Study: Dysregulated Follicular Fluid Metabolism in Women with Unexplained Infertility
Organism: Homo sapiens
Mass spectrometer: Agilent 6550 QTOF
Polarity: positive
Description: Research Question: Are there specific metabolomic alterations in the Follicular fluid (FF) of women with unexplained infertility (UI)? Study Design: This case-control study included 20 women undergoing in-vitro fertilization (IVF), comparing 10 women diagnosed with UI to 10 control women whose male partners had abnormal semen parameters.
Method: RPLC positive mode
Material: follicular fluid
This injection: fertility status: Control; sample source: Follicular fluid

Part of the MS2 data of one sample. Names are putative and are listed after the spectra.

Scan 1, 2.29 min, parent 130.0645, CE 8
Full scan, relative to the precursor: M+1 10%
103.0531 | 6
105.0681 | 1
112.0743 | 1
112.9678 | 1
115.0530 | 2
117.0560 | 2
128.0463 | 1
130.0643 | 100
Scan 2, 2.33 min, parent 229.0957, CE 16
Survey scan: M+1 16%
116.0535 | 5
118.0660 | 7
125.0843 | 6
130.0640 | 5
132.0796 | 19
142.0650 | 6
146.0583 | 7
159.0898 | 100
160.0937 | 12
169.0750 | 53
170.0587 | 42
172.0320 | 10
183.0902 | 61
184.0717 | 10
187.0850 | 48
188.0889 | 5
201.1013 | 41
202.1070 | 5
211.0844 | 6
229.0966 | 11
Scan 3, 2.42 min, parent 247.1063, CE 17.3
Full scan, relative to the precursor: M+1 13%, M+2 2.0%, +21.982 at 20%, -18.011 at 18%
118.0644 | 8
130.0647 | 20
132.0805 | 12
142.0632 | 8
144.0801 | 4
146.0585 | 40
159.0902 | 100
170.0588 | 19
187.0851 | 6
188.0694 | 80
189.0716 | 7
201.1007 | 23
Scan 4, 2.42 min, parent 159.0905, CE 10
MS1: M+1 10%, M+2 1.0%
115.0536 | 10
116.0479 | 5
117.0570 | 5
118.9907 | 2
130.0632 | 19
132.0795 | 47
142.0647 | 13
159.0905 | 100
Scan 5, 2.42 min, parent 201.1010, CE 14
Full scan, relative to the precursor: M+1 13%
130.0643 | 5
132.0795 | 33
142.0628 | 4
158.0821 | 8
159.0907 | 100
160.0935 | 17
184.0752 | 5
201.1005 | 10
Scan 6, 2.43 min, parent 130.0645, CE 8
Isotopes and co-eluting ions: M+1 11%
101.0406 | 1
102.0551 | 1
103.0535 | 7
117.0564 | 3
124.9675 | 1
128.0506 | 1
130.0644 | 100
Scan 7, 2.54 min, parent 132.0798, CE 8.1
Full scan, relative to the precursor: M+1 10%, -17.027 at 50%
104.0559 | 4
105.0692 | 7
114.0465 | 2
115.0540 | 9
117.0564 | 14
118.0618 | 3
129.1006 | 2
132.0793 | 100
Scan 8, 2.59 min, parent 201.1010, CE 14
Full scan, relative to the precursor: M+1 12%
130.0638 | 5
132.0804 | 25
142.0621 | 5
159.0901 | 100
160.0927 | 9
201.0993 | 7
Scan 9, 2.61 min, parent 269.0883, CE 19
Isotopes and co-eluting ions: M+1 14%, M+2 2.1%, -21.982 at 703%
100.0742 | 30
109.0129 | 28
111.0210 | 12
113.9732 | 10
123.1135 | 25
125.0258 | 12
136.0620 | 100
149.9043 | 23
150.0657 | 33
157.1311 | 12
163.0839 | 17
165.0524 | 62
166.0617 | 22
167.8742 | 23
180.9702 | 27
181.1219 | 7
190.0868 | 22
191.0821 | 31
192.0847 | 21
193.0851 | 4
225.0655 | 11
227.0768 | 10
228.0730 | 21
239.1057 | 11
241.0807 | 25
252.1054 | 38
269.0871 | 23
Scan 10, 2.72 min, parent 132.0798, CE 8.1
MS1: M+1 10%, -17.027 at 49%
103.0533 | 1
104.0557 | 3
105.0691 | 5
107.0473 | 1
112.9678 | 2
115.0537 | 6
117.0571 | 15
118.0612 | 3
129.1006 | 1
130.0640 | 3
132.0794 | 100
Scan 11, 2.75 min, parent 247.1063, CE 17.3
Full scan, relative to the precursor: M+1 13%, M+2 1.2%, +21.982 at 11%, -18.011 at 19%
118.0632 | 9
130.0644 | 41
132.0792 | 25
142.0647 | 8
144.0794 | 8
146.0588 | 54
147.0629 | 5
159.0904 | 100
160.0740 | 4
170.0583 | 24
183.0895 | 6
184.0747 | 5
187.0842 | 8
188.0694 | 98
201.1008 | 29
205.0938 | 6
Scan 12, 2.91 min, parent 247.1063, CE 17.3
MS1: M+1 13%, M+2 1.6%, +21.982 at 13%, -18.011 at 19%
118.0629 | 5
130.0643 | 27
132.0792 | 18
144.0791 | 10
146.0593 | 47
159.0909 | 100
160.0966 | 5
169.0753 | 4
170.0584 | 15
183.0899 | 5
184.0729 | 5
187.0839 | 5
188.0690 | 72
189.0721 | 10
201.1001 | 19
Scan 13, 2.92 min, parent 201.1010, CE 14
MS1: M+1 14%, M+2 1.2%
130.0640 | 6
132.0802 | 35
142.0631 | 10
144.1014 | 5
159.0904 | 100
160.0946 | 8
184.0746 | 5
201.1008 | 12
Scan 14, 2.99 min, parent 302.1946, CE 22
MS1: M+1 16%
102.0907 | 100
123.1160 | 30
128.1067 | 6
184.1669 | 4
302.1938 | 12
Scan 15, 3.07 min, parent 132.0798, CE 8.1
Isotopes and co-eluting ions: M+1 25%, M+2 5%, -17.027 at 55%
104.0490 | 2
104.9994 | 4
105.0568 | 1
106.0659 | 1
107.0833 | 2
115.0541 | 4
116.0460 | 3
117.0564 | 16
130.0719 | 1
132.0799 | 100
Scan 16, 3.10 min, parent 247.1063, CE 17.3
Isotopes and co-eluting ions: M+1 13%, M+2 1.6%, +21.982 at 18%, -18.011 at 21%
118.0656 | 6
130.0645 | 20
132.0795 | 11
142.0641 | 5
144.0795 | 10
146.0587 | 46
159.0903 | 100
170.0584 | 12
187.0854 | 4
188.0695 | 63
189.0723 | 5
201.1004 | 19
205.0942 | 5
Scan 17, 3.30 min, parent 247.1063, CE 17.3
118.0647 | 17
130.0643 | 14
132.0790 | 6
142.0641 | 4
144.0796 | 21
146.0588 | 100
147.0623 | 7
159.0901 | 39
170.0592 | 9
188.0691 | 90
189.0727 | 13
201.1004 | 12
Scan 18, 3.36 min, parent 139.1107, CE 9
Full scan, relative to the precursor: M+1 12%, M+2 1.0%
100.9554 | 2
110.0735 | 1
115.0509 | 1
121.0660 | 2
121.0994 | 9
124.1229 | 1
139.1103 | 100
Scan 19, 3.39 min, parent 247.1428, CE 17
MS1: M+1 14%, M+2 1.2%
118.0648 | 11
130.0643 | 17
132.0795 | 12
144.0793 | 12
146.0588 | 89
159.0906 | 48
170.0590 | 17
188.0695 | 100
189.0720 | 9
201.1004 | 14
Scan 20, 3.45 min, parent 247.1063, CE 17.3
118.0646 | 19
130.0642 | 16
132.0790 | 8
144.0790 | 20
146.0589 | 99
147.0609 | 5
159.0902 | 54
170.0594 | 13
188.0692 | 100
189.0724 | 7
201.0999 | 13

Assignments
1 (130.0645): Ion formula C9H8N+; adduct and structure open. May be an in-source fragment.
Peaks:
103.0531: C8H7+
117.0560: C8H7N+•
130.0643: C9H8N+ (precursor)
2 (229.0957): Ion formula C13H13N2O2+; adduct and structure open. Class: Carboxylic acids and derivatives.
Peaks:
130.0640: C9H8N+
132.0796: C9H10N+
146.0583: C9H8NO+
159.0898: C10H11N2+
169.0750: C11H9N2+
170.0587: C11H8NO+
183.0902: C12H11N2+
187.0850: C11H11N2O+
201.1013: C12H13N2O+
211.0844: C13H11N2O+
229.0966: C13H13N2O2+ (precursor)
3 (247.1063): Neutral formula C13H14N2O3 ([M+H]+); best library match N-Acetyltryptophan, SMILES CC(=O)NC(Cc1c[nH]c2ccccc12)C(=O)O. Compound class: Organic acids and derivatives / Carboxylic acids and derivatives.
Peaks:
118.0644: C8H8N+
130.0647: C9H8N+ indolylmethyl (quinolinium)
132.0805: C9H10N+
142.0632: C10H8N+
144.0801: C10H10N+
146.0585: C9H8NO+
159.0902: C10H11N2+ tryptophan immonium
170.0588: C11H8NO+
187.0851: C11H11N2O+
188.0694: C11H10NO2+
201.1007: C12H13N2O+
4 (159.0905): C10H11N2+; most likely C10H10N2 as [M+H]+. No structure assigned. Class: Indoles and derivatives.
Peaks:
115.0536: C9H7+
116.0479: C8H6N+
117.0570: C8H7N+•
130.0632: C9H8N+
132.0795: C9H10N+
142.0647: C10H8N+
159.0905: C10H11N2+ (precursor)
Structure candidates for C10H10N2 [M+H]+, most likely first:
11% 1,2,3,4-tetrahydropyrrolo[2,3-b]indole, c1ccc2c3c([nH]c2c1)NCC3
10% 3-(aziridin-2-yl)-1H-indole, c1ccc2c(C3CN3)c[nH]c2c1
6% 2-(1H-indol-3-yl)ethanimine, N=CCc1c[nH]c2ccccc12
73% something else
5 (201.1010): Ion formula C12H13N2O+; adduct and structure open.
Peaks:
130.0643: C9H8N+
132.0795: C9H10N+
159.0907: C10H11N2+
201.1005: C12H13N2O+ (precursor)
6 (130.0645): Ion formula C9H8N+; adduct and structure open. May be an in-source fragment.
Peaks:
103.0535: C8H7+
117.0564: C8H7N+•
130.0644: C9H8N+ (precursor)
7 (132.0798): Ion formula C9H10N+; adduct and structure open. Class: Indoles and derivatives.
Peaks:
105.0692: C8H9+
114.0465: C9H6+•
115.0540: C9H7+
117.0564: C8H7N+•
132.0793: C9H10N+ (precursor)
8 (201.1010): Ion formula C12H13N2O+; adduct and structure open. May be an in-source fragment.
Peaks:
130.0638: C9H8N+
132.0804: C9H10N+
159.0901: C10H11N2+
201.0993: C12H13N2O+ (precursor)
9 (269.0883): Ion formula C13H14N2NaO3+; adduct and structure open. This ion alone may not settle the call.
Peaks:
100.0742: C5H10NO+
136.0620: C7H8N2O+•
150.0657: C9H10O2+•
165.0524: C9H9O3+
166.0617: C10H9NNa+
227.0768: C11H12N2NaO2+
228.0730: C12H13NaO3+•
269.0871: C13H14N2NaO3+ (precursor)
10 (132.0798): Ion formula C9H10N+; adduct and structure open. Class: Indoles and derivatives.
Peaks:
103.0533: C8H7+
105.0691: C8H9+
115.0537: C9H7+
117.0571: C8H7N+•
132.0794: C9H10N+ (precursor)
11 (247.1063): N-Acetyltryptophan, C13H14N2O3, [M+H]+, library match (level 2). SMILES CC(=O)NC(Cc1c[nH]c2ccccc12)C(=O)O. Belongs to Carboxylic acids and derivatives.
Peaks:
130.0644: C9H8N+ indolylmethyl (quinolinium)
132.0792: C9H10N+
142.0647: C10H8N+
144.0794: C10H10N+
146.0588: C9H8NO+
159.0904: C10H11N2+ tryptophan immonium
160.0740: C10H10NO+
170.0583: C11H8NO+
183.0895: C12H11N2+
184.0747: C12H10NO+
187.0842: C11H11N2O+
188.0694: C11H10NO2+
201.1008: C12H13N2O+
12 (247.1063): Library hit: N-Acetyltryptophan; C13H14N2O3; [M+H]+; CC(=O)NC(Cc1c[nH]c2ccccc12)C(=O)O. Compound class: Organic acids and derivatives > Carboxylic acids and derivatives.
Peaks:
130.0643: C9H8N+ indolylmethyl (quinolinium)
132.0792: C9H10N+
144.0791: C10H10N+
146.0593: C9H8NO+
159.0909: C10H11N2+ tryptophan immonium
169.0753: C11H9N2+
170.0584: C11H8NO+
183.0899: C12H11N2+
188.0690: C11H10NO2+
201.1001: C12H13N2O+
13 (201.1010): Ion formula C12H13N2O+; adduct and structure open. May be an in-source fragment.
Peaks:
130.0640: C9H8N+
132.0802: C9H10N+
142.0631: C10H8N+
159.0904: C10H11N2+
184.0746: C12H10NO+
201.1008: C12H13N2O+ (precursor)
14 (302.1946): C15H28NO5+; most likely C15H27NO5 as [M+H]+. No structure assigned.
Peaks:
102.0907: C5H12NO+
123.1160: C9H15+
128.1067: C7H14NO+
302.1938: C15H28NO5+ (precursor)
Structure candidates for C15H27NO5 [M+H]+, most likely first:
58% CC1(C)CC(OC(=O)CCC(=O)O)CC(C)(C)N1CCO
5% CC1(C)CC(O)CC(C)(C)N1CCOC(=O)CCC(=O)O
4% CCON1C(C)(C)CC(OC(=O)CCC(=O)O)CC1(C)C
3% CC(O)N1C(C)(C)CC(OC(=O)CCC(=O)O)CC1(C)C
30% something else
15 (132.0798): Ion formula C9H10N+; adduct and structure open.
Peaks:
104.0490: C7H6N+
115.0541: C9H7+
117.0564: C8H7N+•
132.0799: C9H10N+ (precursor)
16 (247.1063): Neutral formula C13H14N2O3 ([M+H]+); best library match N-Acetyltryptophan, SMILES O=C(C)NC(Cc1c[nH]c2ccccc12)C(=O)O. Belongs to Carboxylic acids and derivatives.
Peaks:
130.0645: C9H8N+ indolylmethyl (quinolinium)
132.0795: C9H10N+
142.0641: C10H8N+
144.0795: C10H10N+
146.0587: C9H8NO+
159.0903: C10H11N2+ tryptophan immonium
170.0584: C11H8NO+
187.0854: C11H11N2O+
188.0695: C11H10NO2+
201.1004: C12H13N2O+
17 (247.1063): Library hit: N-Acetyltryptophan; C13H14N2O3; [M+H]+; CC(=O)NC(Cc1c[nH]c2ccccc12)C(=O)O. Belongs to Organic acids and derivatives / Carboxylic acids and derivatives.
Peaks:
118.0647: C8H8N+
130.0643: C9H8N+ indolylmethyl (quinolinium)
132.0790: C9H10N+
142.0641: C10H8N+
144.0796: C10H10N+
146.0588: C9H8NO+
159.0901: C10H11N2+ tryptophan immonium
170.0592: C11H8NO+
188.0691: C11H10NO2+
201.1004: C12H13N2O+
18 (139.1107): C9H15O+; most likely C9H14O as [M+H]+. No structure assigned.
Peaks:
121.0994: C9H13+
139.1103: C9H15O+ (precursor)
Structure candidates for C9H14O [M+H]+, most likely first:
10% CC(=O)C1CC=C(C)CC1
90% something else
19 (247.1428): Ion formula C14H19N2O2+; adduct and structure open. Class: Carboxylic acids and derivatives.
Peaks:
118.0648: C8H8N+
130.0643: C9H8N+
132.0795: C9H10N+
144.0793: C10H10N+
146.0588: C9H8NO+
159.0906: C10H11N2+
170.0590: C11H8NO+
188.0695: C11H10NO2+
201.1004: C12H13N2O+
20 (247.1063): Putatively N-Acetyltryptophan (C13H14N2O3, [M+H]+): N(C(C)=O)C(Cc1c[nH]c2ccccc12)C(=O)O. (Organic acids and derivatives > Carboxylic acids and derivatives).
Peaks:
118.0646: C8H8N+
130.0642: C9H8N+ indolylmethyl (quinolinium)
132.0790: C9H10N+
144.0790: C10H10N+
146.0589: C9H8NO+
159.0902: C10H11N2+ tryptophan immonium
170.0594: C11H8NO+
188.0692: C11H10NO2+
201.0999: C12H13N2O+
